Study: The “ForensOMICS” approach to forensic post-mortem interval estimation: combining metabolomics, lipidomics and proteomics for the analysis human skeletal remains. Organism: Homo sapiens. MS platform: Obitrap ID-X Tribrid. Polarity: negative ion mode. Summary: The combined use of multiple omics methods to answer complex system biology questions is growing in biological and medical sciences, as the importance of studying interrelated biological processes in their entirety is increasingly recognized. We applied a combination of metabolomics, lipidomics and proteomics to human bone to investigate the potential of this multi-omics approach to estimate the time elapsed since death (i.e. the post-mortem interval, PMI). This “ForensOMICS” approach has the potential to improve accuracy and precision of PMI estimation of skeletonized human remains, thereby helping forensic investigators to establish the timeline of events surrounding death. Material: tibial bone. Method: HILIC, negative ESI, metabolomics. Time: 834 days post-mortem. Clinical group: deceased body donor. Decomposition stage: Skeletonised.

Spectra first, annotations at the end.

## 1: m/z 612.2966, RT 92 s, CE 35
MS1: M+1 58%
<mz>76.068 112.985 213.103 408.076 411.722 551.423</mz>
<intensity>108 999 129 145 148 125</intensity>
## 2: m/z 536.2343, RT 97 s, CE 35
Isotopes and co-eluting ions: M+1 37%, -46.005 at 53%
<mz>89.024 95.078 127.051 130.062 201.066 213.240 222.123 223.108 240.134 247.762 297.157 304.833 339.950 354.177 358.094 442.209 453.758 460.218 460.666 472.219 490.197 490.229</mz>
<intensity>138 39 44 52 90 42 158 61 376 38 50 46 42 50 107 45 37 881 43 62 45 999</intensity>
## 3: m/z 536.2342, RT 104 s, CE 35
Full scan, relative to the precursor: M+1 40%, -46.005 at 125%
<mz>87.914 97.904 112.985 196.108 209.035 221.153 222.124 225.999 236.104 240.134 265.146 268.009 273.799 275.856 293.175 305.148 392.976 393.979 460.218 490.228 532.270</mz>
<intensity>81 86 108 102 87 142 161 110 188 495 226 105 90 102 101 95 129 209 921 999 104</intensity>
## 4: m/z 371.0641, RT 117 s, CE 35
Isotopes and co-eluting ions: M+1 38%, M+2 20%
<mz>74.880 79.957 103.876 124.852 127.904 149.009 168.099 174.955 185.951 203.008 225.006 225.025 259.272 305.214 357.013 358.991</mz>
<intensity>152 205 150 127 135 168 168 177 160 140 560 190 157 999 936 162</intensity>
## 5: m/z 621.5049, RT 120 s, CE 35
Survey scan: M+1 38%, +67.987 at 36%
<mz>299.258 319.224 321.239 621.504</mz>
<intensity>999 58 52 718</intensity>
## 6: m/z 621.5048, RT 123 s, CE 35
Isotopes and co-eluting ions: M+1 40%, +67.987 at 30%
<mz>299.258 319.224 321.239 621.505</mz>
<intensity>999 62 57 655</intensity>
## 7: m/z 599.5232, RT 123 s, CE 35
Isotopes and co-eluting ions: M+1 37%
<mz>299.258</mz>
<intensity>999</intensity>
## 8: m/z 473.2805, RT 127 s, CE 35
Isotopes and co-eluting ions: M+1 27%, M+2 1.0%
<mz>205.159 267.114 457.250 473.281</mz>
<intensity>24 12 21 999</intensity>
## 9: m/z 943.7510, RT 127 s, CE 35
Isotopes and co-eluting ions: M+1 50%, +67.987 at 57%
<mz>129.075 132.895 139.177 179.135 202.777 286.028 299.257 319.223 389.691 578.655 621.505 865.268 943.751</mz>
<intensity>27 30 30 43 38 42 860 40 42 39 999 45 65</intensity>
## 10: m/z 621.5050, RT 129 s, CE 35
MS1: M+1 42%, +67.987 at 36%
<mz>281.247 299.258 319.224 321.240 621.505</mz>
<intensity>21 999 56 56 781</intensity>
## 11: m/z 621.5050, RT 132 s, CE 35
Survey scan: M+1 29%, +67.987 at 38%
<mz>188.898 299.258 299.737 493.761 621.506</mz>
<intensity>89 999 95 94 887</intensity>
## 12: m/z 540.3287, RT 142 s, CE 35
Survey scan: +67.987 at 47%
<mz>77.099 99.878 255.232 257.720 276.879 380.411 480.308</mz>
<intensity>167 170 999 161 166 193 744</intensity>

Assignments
1 (612.2966): Ion C33H41F3N5OS-; neutral C33H42F3N5OS, RDBE 14; structure open.
Annotated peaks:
m/z 213.103 C13H13N2O-
m/z 112.985 C5H2FS-
2 (536.2343): The ion is C24H34N5O9-.
Annotated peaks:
m/z 490.229 C23H32N5O7- loss of CH2O2
m/z 490.197 C22H28N5O8- loss of C2H6O
m/z 472.219 C23H30N5O6- loss of CH2O2 + H2O
m/z 460.218 C22H30N5O6- loss of C2H4O3
m/z 240.134 C11H18N3O3-
m/z 223.108 C11H15N2O3-
m/z 222.123 C11H16N3O2-
m/z 201.066 C11H9N2O2-
m/z 130.062 C4H8N3O2-
m/z 127.051 C5H7N2O2-
m/z 89.024 C3H5O3-
3 (536.2342): The ion is C24H34N5O9-.
Annotated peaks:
m/z 490.228 C23H32N5O7- loss of CH2O2
m/z 460.218 C22H30N5O6- loss of C2H4O3
m/z 240.134 C11H18N3O3-
m/z 236.104 C11H14N3O3-
m/z 222.124 C11H16N3O2-
m/z 221.153 C14H21O2-
m/z 196.108 C9H14N3O2-
4 (371.0641): Unknown.
5 (621.5049): The ion is C36H70NaO6-. Another ion of the same compound would help confirm this.
Annotated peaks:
m/z 621.504 C36H70NaO6- precursor
m/z 299.258 C18H35O3-
6 (621.5048): The ion is C36H70NaO6-. Another ion of the same compound would help confirm this.
Annotated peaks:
m/z 621.505 C36H70NaO6- precursor
m/z 299.258 C18H35O3-
7 (599.5232): The ion is C36H71O6-.
Annotated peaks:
m/z 299.258 C18H35O3-
8 (473.2805): The ion is C28H42O4P-.
Annotated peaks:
m/z 473.281 C28H42O4P- precursor
m/z 457.250 C27H38O4P- loss of CH4
m/z 267.114 C14H20O3P-
m/z 205.159 C14H21O-
9 (943.7510): Unknown.
10 (621.5050): The ion is C36H70NaO6-. Another ion of the same compound would help confirm this.
Annotated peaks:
m/z 621.505 C36H70NaO6- precursor
m/z 299.258 C18H35O3-
11 (621.5050): The ion is C36H70NaO6-. Another ion of the same compound would help confirm this.
Annotated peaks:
m/z 621.506 C36H70NaO6- precursor
m/z 299.258 C18H35O3-
12 (540.3287): Level 3: LPC 16:0 | C24H50NO7P | [M+HCOO]-.
Annotated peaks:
m/z 480.308 C23H47NO7P- loss of C2H4O2
m/z 255.232 C16H31O2-
